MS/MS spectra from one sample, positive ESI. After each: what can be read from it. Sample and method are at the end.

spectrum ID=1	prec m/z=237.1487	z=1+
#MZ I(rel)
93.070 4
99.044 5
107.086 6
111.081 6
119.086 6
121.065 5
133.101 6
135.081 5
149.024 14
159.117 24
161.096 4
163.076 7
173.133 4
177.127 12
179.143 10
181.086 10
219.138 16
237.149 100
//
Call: Ion C14H21O3+, likely [M+H]+ of C14H20O3; structure open. Estimated probability 0.94. Observed at 6.7 min.
Peak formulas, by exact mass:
- 93.070 C7H9+
- 99.044 C5H7O2+
- 107.086 C8H11+
- 111.081 C7H11O+
- 119.086 C9H11+
- 121.065 C8H9O+
- 133.101 C10H13+
- 135.081 C9H11O+
- 159.117 C12H15+ loss of C2H6O3
- 161.096 C11H13O+ loss of C3H8O2
- 163.076 C10H11O2+ loss of C4H10O
- 173.133 C13H17+ loss of CH2O2 + H2O
- 177.127 C12H17O+ loss of C2H4O2
- 179.143 C12H19O+ loss of C2H2O2
- 181.086 C10H13O3+ loss of C4H8
- 219.138 C14H19O2+ loss of H2O
- 237.149 C14H21O3+ precursor

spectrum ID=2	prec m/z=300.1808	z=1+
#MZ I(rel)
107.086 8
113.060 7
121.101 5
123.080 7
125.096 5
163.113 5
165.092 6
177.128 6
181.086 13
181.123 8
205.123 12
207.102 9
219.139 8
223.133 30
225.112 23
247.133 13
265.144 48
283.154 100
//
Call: Ion C15H26NO5+, likely [M+NH4]+ of C15H22O5; structure open. Estimated probability 0.99. Observed at 6.7 min.
Peak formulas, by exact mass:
- 107.086 C8H11+
- 113.060 C6H9O2+
- 121.101 C9H13+
- 123.080 C8H11O+
- 125.096 C8H13O+
- 163.113 C11H15O+
- 165.092 C10H13O2+
- 177.128 C12H17O+
- 181.086 C10H13O3+
- 181.123 C11H17O2+
- 205.123 C13H17O2+ loss of C2H9NO3
- 207.102 C12H15O3+ loss of C3H11NO2
- 219.139 C14H19O2+ loss of CH7NO3
- 223.133 C13H19O3+ loss of C2H7NO2
- 225.112 C12H17O4+ loss of C3H9NO
- 247.133 C15H19O3+ loss of 2 H2O + NH3
- 265.144 C15H21O4+ loss of H2O + NH3
- 283.154 C15H23O5+ loss of NH3

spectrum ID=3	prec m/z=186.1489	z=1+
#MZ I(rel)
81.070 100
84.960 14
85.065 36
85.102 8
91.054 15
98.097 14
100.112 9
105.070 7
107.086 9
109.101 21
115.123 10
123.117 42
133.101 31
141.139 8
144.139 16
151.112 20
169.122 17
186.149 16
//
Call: Composition C10H20NO2+; not identified further. Estimated probability 1.00. Observed at 6.9 min.
Peak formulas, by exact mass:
- 81.070 C6H9+
- 85.065 C5H9O+
- 85.102 C6H13+
- 91.054 C7H7+ loss of C3H13NO2
- 98.097 C6H12N+ loss of C4H8O2
- 100.112 C6H14N+ loss of C4H6O2
- 105.070 C8H9+ loss of C2H11NO2
- 107.086 C8H11+ loss of C2H9NO2
- 109.101 C8H13+ loss of C2H7NO2
- 123.117 C9H15+ loss of CH5NO2
- 133.101 C10H13+ loss of 2 H2O + NH3
- 144.139 C8H18NO+ loss of C2H2O
- 151.112 C10H15O+ loss of H2O + NH3
- 169.122 C10H17O2+ loss of NH3
- 186.149 C10H20NO2+ precursor

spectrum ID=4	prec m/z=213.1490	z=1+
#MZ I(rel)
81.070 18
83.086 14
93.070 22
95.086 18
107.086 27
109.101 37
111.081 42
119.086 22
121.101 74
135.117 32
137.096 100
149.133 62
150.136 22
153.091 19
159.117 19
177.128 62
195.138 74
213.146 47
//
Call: Ion C12H21O3+, likely [M+H]+ of C12H20O3; structure open. Estimated probability 0.92. Observed at 6.9 min.
Peak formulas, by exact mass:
- 81.070 C6H9+
- 83.086 C6H11+
- 93.070 C7H9+
- 95.086 C7H11+
- 107.086 C8H11+
- 109.101 C8H13+
- 111.081 C7H11O+
- 119.086 C9H11+ loss of C3H10O3
- 121.101 C9H13+ loss of C3H8O3
- 135.117 C10H15+ loss of C2H6O3
- 137.096 C9H13O+ loss of C3H8O2
- 149.133 C11H17+ loss of CH2O2 + H2O
- 153.091 C9H13O2+ loss of C3H8O
- 159.117 C12H15+ loss of 3 H2O
- 177.128 C12H17O+ loss of 2 H2O
- 195.138 C12H19O2+ loss of H2O

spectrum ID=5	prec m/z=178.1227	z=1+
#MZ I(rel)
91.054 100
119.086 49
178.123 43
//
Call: Composition C11H16NO+; not identified further. Class: Benzene and substituted derivatives. Estimated probability 0.99. Observed at 6.7 min.
Peak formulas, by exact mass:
- 91.054 C7H7+ loss of C4H9NO
- 119.086 C9H11+ loss of C2H5NO
- 178.123 C11H16NO+ precursor

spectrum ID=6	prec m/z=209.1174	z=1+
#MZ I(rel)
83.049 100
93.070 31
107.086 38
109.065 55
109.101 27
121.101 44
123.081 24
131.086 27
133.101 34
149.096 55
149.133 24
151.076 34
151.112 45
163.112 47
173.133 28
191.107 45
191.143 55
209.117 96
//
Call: Composition C12H17O3+; not identified further. Estimated probability 0.99. Observed at 6.7 min.
Peak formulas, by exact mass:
- 83.049 C5H7O+
- 93.070 C7H9+
- 107.086 C8H11+
- 109.065 C7H9O+
- 109.101 C8H13+
- 121.101 C9H13+ loss of C3H4O3
- 123.081 C8H11O+ loss of C4H6O2
- 131.086 C10H11+ loss of C2H6O3
- 133.101 C10H13+ loss of C2H4O3
- 149.096 C10H13O+ loss of C2H4O2
- 151.076 C9H11O2+ loss of C3H6O
- 151.112 C10H15O+ loss of C2H2O2
- 163.112 C11H15O+ loss of CH2O2
- 191.107 C12H15O2+ loss of H2O
- 209.117 C12H17O3+ precursor

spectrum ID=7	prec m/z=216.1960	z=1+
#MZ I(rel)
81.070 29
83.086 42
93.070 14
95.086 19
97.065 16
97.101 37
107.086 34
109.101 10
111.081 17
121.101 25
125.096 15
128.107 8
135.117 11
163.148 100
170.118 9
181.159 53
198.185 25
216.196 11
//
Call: Composition C12H26NO2+; not identified further. Estimated probability 1.00. Observed at 6.9 min.
Peak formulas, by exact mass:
- 81.070 C6H9+
- 83.086 C6H11+
- 93.070 C7H9+
- 95.086 C7H11+
- 97.065 C6H9O+
- 97.101 C7H13+
- 107.086 C8H11+
- 109.101 C8H13+
- 111.081 C7H11O+
- 121.101 C9H13+ loss of C3H13NO2
- 128.107 C7H14NO+ loss of C5H12O
- 135.117 C10H15+ loss of C2H11NO2
- 163.148 C12H19+ loss of 2 H2O + NH3
- 181.159 C12H21O+ loss of H2O + NH3
- 198.185 C12H24NO+ loss of H2O
- 216.196 C12H26NO2+ precursor

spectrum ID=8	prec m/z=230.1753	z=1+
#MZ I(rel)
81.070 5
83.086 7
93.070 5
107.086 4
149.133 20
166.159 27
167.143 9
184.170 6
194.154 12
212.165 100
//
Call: Ion C12H24NO3+, likely [M+H]+ of C12H23NO3; structure open. Class: Fatty Acyls. Estimated probability 0.98. Observed at 6.7 min.
Chance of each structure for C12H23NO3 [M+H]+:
- 12-amino-12-oxododecanoic acid, NC(=O)CCCCCCCCCCC(=O)O (in silico) (21%)
- none of these (79%)
Peak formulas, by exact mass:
- 81.070 C6H9+
- 83.086 C6H11+
- 93.070 C7H9+
- 107.086 C8H11+
- 149.133 C11H17+ loss of CH7NO3
- 166.159 C11H20N+ loss of CH2O2 + H2O
- 167.143 C11H19O+ loss of CH5NO2
- 184.170 C11H22NO+ loss of CH2O2
- 194.154 C12H20NO+ loss of 2 H2O
- 212.165 C12H22NO2+ loss of H2O

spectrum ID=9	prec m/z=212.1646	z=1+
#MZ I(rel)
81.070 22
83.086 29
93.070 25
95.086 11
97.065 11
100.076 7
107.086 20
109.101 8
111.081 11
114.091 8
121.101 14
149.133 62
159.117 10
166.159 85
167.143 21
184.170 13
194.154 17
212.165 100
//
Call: Composition C12H22NO2+; not identified further. Estimated probability 1.00. Observed at 6.7 min.
Peak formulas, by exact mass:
- 81.070 C6H9+
- 83.086 C6H11+
- 93.070 C7H9+
- 95.086 C7H11+
- 97.065 C6H9O+
- 100.076 C5H10NO+
- 107.086 C8H11+
- 109.101 C8H13+
- 111.081 C7H11O+
- 114.091 C6H12NO+ loss of C6H10O
- 121.101 C9H13+ loss of C3H9NO2
- 149.133 C11H17+ loss of CH5NO2
- 159.117 C12H15+ loss of 2 H2O + NH3
- 166.159 C11H20N+ loss of CH2O2
- 167.143 C11H19O+ loss of CH3NO
- 184.170 C11H22NO+ loss of CO
- 194.154 C12H20NO+ loss of H2O
- 212.165 C12H22NO2+ precursor

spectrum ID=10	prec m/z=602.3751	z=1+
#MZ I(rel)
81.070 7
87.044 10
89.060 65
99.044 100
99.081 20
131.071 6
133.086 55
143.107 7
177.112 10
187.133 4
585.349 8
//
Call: Ion C27H56NO13+, likely [M+NH4]+ of C27H52O13; structure open. Estimated probability 0.98. Observed at 6.8 min.
Peak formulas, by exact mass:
- 81.070 C6H9+
- 87.044 C4H7O2+
- 89.060 C4H9O2+
- 99.044 C5H7O2+
- 99.081 C6H11O+
- 131.071 C6H11O3+
- 133.086 C6H13O3+
- 143.107 C8H15O2+
- 177.112 C8H17O4+
- 187.133 C10H19O3+
- 585.349 C27H53O13+ loss of NH3

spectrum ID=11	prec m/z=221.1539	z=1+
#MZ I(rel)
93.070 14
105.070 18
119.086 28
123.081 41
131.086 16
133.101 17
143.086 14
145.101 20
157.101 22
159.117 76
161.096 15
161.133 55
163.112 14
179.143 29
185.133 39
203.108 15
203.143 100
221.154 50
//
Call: Composition C14H21O2+; not identified further. Estimated probability 0.99. Observed at 6.8 min.
Peak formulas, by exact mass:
- 93.070 C7H9+
- 105.070 C8H9+
- 119.086 C9H11+
- 123.081 C8H11O+ loss of C6H10O
- 131.086 C10H11+ loss of C4H10O2
- 133.101 C10H13+ loss of C4H8O2
- 143.086 C11H11+ loss of C3H10O2
- 145.101 C11H13+ loss of C3H8O2
- 157.101 C12H13+ loss of C2H8O2
- 159.117 C12H15+ loss of C2H6O2
- 161.096 C11H13O+ loss of C3H8O
- 161.133 C12H17+ loss of C2H4O2
- 163.112 C11H15O+ loss of C3H6O
- 179.143 C12H19O+ loss of C2H2O
- 185.133 C14H17+ loss of 2 H2O
- 203.143 C14H19O+ loss of H2O
- 221.154 C14H21O2+ precursor

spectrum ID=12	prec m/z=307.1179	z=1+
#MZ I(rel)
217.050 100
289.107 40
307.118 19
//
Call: Ion C16H19O6+, likely [M+H]+ of C16H18O6; structure open. Estimated probability 0.94. Observed at 6.8 min.
Peak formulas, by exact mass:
- 217.050 C12H9O4+ loss of C4H10O2
- 289.107 C16H17O5+ loss of H2O
- 307.118 C16H19O6+ precursor

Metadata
Source given for the study: environmental samples
Mass spectrometer: Q Exactive
Material: reef water dissolved organic matter
Setting: coral reef
Data set: Moorea2021 Diel PearlJam Recharge
Accession: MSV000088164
